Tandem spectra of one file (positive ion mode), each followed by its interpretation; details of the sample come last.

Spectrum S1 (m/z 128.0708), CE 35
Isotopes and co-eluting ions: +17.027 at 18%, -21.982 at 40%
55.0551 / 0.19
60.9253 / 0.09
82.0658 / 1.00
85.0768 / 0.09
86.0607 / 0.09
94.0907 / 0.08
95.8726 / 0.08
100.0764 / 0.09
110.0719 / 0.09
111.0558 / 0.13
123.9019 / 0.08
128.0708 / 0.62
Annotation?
The ion is C6H10NO2+. Possibly formed in the source. Eluted at 721 s.
Peaks: m/z 55.0551 C4H7+ (C2H3NO2 lost) | m/z 82.0658 C5H8N+ (CH2O2 lost) | m/z 86.0607 C4H8NO+ (C2H2O lost) | m/z 100.0764 C5H10NO+ (CO lost) | m/z 128.0708 C6H10NO2+ (precursor)

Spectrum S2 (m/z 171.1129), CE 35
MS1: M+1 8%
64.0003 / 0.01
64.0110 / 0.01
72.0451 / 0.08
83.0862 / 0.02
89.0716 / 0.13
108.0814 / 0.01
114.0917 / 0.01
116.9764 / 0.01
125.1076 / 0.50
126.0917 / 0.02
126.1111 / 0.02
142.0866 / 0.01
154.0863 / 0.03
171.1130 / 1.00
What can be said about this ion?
The ion is C8H15N2O2+. Eluted at 723 s.
Peaks: m/z 72.0451 C3H6NO+ (C5H9NO lost) | m/z 83.0862 C6H11+ (C2H4N2O2 lost) | m/z 89.0716 C3H9N2O+ (C5H6O lost) | m/z 125.1076 C7H13N2+ (CH2O2 lost) | m/z 154.0863 C8H12NO2+ (NH3 lost) | m/z 171.1130 C8H15N2O2+ (precursor)

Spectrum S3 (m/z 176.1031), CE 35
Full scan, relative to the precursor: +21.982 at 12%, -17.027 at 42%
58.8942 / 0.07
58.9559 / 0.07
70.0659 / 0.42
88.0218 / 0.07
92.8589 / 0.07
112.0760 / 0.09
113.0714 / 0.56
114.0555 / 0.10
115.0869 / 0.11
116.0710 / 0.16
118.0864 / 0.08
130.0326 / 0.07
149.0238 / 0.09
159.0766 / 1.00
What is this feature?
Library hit: Citrulline; C6H13N3O3; [M+H]+; NC(=O)NCCCC(N)C(=O)O. Class: Organic acids and derivatives > Carboxylic acids and derivatives. Eluted at 723 s.
Peaks: m/z 70.0659 C4H8N+ (C2H6N2O3 lost) | m/z 113.0714 C5H9N2O+ (CH5NO2 lost) | m/z 114.0555 C5H8NO2+ (CH6N2O lost) | m/z 115.0869 C5H11N2O+ (CH3NO2 lost) | m/z 116.0710 C5H10NO2+ (CH4N2O lost) | m/z 118.0864 C5H12NO2+ (CH2N2O lost) | m/z 159.0766 C6H11N2O3+ (NH3 lost)

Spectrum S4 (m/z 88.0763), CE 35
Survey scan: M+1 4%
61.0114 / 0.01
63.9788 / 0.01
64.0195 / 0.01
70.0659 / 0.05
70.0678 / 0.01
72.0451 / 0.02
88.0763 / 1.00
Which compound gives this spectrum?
The ion is C4H10NO+. Eluted at 724 s.
Structure candidates for C4H9NO [M+H]+, most likely first: 2-(1-Aziridinyl)ethanol, OCCN1CC1, p=0.13 | butanal oxime, CCCC=NO, p=0.04 | 2-(methylamino)prop-2-en-1-ol, C=C(CO)NC, p=0.04 | none of these, p=0.79
Peaks: m/z 70.0659 C4H8N+ (H2O lost) | m/z 72.0451 C3H6NO+ (CH4 lost) | m/z 88.0763 C4H10NO+ (precursor)

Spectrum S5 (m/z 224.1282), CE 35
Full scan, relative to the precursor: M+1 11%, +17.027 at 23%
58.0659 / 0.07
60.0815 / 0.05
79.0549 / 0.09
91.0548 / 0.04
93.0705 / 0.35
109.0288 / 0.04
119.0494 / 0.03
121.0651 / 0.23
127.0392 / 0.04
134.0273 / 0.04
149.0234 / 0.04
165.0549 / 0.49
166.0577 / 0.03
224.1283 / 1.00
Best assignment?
The ion is C12H18NO3+. Eluted at 724 s.
Structure candidates for C12H18NO3 [M]+, most likely first: tyrosine betaine, C[N+](C)(C)C(Cc1ccc(O)cc1)C(=O)O, p=0.10 | C[N+](C)(C)CC(OC(=O)O)c1ccccc1 (in silico), p=0.05 | none of these, p=0.85
Peaks: m/z 58.0659 C3H8N+ (C9H10O3 lost) | m/z 60.0815 C3H10N+ (C9H8O3 lost) | m/z 79.0549 C6H7+ (C6H11NO3 lost) | m/z 91.0548 C7H7+ (C5H11NO3 lost) | m/z 93.0705 C7H9+ (C5H9NO3 lost) | m/z 109.0288 C6H5O2+ (C6H13NO lost) | m/z 119.0494 C8H7O+ (C4H11NO2 lost) | m/z 121.0651 C8H9O+ (C4H9NO2 lost) | m/z 127.0392 C6H7O3+ (C6H11N lost) | m/z 165.0549 C9H9O3+ (C3H9N lost) | m/z 224.1283 C12H18NO3+ (precursor)

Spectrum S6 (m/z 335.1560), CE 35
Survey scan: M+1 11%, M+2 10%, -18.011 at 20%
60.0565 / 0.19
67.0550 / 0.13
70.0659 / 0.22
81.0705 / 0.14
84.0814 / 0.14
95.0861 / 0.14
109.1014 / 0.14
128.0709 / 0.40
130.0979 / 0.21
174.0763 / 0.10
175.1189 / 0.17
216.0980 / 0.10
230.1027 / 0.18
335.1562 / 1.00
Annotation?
Likely formula C12H22N4O7 ([M+H]+, ion C12H23N4O7+). Eluted at 725 s.
Peaks: m/z 67.0550 C5H7+ | m/z 70.0659 C4H8N+ | m/z 81.0705 C6H9+ | m/z 84.0814 C5H10N+ | m/z 95.0861 C7H11+ | m/z 109.1014 C8H13+ | m/z 128.0709 C6H10NO2+ | m/z 130.0979 C5H12N3O+ | m/z 174.0763 C7H12NO4+ (C5H11N3O3 lost) | m/z 175.1189 C6H15N4O2+ (C6H8O5 lost) | m/z 216.0980 C8H14N3O4+ (C4H9NO3 lost) | m/z 230.1027 C10H16NO5+ (C2H7N3O2 lost) | m/z 335.1562 C12H23N4O7+ (precursor)

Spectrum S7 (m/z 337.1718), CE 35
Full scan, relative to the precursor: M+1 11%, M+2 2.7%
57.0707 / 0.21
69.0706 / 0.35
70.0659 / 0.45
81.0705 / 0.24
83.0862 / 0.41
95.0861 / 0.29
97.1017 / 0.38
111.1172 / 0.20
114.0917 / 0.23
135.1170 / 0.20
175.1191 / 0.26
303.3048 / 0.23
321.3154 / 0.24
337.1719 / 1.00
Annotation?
Likely formula C12H24N4O7 ([M+H]+, ion C12H25N4O7+). Eluted at 727 s.
Peaks: m/z 57.0707 C4H9+ | m/z 69.0706 C5H9+ | m/z 70.0659 C4H8N+ | m/z 81.0705 C6H9+ | m/z 83.0862 C6H11+ | m/z 95.0861 C7H11+ | m/z 97.1017 C7H13+ | m/z 111.1172 C8H15+ | m/z 114.0917 C6H12NO+ | m/z 135.1170 C10H15+ | m/z 175.1191 C6H15N4O2+ (C6H10O5 lost) | m/z 337.1719 C12H25N4O7+ (precursor)

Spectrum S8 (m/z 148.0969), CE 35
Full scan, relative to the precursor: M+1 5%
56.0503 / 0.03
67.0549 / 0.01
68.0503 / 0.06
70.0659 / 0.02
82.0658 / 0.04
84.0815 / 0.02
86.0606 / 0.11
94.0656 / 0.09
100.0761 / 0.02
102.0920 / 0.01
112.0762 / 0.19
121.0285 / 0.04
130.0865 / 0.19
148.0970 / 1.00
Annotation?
The ion is C6H14NO3+. Class: Piperidines. Eluted at 728 s.
Peaks: m/z 56.0503 C3H6N+ (C3H8O3 lost) | m/z 67.0549 C5H7+ (CH7NO3 lost) | m/z 68.0503 C4H6N+ (C2H8O3 lost) | m/z 70.0659 C4H8N+ (C2H6O3 lost) | m/z 82.0658 C5H8N+ (CH6O3 lost) | m/z 84.0815 C5H10N+ (CH2O2 + H2O lost) | m/z 86.0606 C4H8NO+ (C2H6O2 lost) | m/z 94.0656 C6H8N+ (3 H2O lost) | m/z 100.0761 C5H10NO+ (CH4O2 lost) | m/z 102.0920 C5H12NO+ (CH2O2 lost) | m/z 112.0762 C6H10NO+ (2 H2O lost) | m/z 130.0865 C6H12NO2+ (H2O lost) | m/z 148.0970 C6H14NO3+ (precursor)

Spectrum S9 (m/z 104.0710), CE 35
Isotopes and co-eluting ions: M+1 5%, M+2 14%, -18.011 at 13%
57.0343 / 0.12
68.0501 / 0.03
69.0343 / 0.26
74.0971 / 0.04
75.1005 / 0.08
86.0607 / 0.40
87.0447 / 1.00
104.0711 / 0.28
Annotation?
Likely formula C4H9NO2 ([M+H]+, ion C4H10NO2+). Eluted at 728 s.
Structure candidates for C4H9NO2 [M+H]+, most likely first: gamma-Aminobutyric acid, NCCCC(=O)O, p=0.41 | none of these, p=0.59
Peaks: m/z 57.0343 C3H5O+ (CH5NO lost) | m/z 69.0343 C4H5O+ (H2O + NH3 lost) | m/z 86.0607 C4H8NO+ (H2O lost) | m/z 87.0447 C4H7O2+ (NH3 lost) | m/z 104.0711 C4H10NO2+ (precursor)

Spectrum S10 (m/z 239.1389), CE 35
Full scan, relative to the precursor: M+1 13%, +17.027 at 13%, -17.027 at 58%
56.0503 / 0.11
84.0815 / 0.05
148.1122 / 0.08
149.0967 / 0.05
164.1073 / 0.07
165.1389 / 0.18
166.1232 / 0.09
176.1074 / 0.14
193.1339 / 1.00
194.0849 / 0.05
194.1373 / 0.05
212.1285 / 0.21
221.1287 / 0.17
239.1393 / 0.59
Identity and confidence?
The ion is C12H19N2O3+. Class: Carboxylic acids and derivatives. Eluted at 728 s.
Peaks: m/z 56.0503 C3H6N+ (C9H13NO3 lost) | m/z 84.0815 C5H10N+ (C7H9NO3 lost) | m/z 148.1122 C10H14N+ (C2H5NO3 lost) | m/z 149.0967 C10H13O+ (C2H6N2O2 lost) | m/z 164.1073 C10H14NO+ (C2H5NO2 lost) | m/z 165.1389 C10H17N2+ (C2H2O3 lost) | m/z 166.1232 C10H16NO+ (C2H3NO2 lost) | m/z 176.1074 C11H14NO+ (CH5NO2 lost) | m/z 193.1339 C11H17N2O+ (CH2O2 lost) | m/z 212.1285 C11H18NO3+ (HCN lost) | m/z 221.1287 C12H17N2O2+ (H2O lost) | m/z 239.1393 C12H19N2O3+ (precursor)

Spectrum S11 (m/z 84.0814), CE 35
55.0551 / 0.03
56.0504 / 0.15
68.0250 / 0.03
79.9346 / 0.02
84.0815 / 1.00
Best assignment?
The ion is C5H10N+. Eluted at 729 s.
Structure candidates for C5H9N [M+H]+, most likely first: Pentanenitrile, CCCCC#N, p=0.13 | 2-Methylbutyronitrile, CCC(C)C#N, p=0.06 | 1,2,3,6-Tetrahydropyridine, C1=CCNCC1, p=0.05 | 2-methyl-1-azabicyclo[1.1.1]pentane, CC1C2CN1C2, p=0.05 | none of these, p=0.71
Peaks: m/z 55.0551 C4H7+ (CH3N lost) | m/z 56.0504 C3H6N+ (C2H4 lost) | m/z 84.0815 C5H10N+ (precursor)

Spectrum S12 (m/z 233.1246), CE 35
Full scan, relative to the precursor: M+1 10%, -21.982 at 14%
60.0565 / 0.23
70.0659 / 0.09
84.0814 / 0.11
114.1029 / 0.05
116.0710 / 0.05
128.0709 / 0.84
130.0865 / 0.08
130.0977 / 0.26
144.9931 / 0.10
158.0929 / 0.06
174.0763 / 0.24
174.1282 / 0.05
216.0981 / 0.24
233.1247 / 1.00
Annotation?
Level 3: related to the [M+H]+ ion of Arginine, N=C(N)NCCCC(N)C(=O)O, with +C2H2O2 (+58.0055 Da). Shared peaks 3, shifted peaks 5. Formula C8H16N4O4, [M+H]+. The formula is firmer than the structure. Eluted at 729 s.
Peaks: m/z 70.0659 C4H8N+ (C4H9N3O4 lost) | m/z 114.1029 C5H12N3+ (C3H5NO4 lost) | m/z 116.0710 C5H10NO2+ (C3H7N3O2 lost) | m/z 128.0709 C6H10NO2+ (C2H7N3O2 lost) | m/z 130.0865 C6H12NO2+ (C2H5N3O2 lost) | m/z 130.0977 C5H12N3O+ (C3H5NO3 lost) | m/z 158.0929 C6H12N3O2+ (C2H5NO2 lost) | m/z 174.0763 C7H12NO4+ (CH5N3 lost) | m/z 216.0981 C8H14N3O4+ (NH3 lost) | m/z 233.1247 C8H17N4O4+ (precursor)

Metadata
Species: Bacteroides fragilis
MS platform: Thermo Q-Exactive HF
Run details: strain: ATCC 25285; material: microbial cells; time: 24 h; method: HILIC-HRMS; treatment: 13C-labelled inulin tracer
Study: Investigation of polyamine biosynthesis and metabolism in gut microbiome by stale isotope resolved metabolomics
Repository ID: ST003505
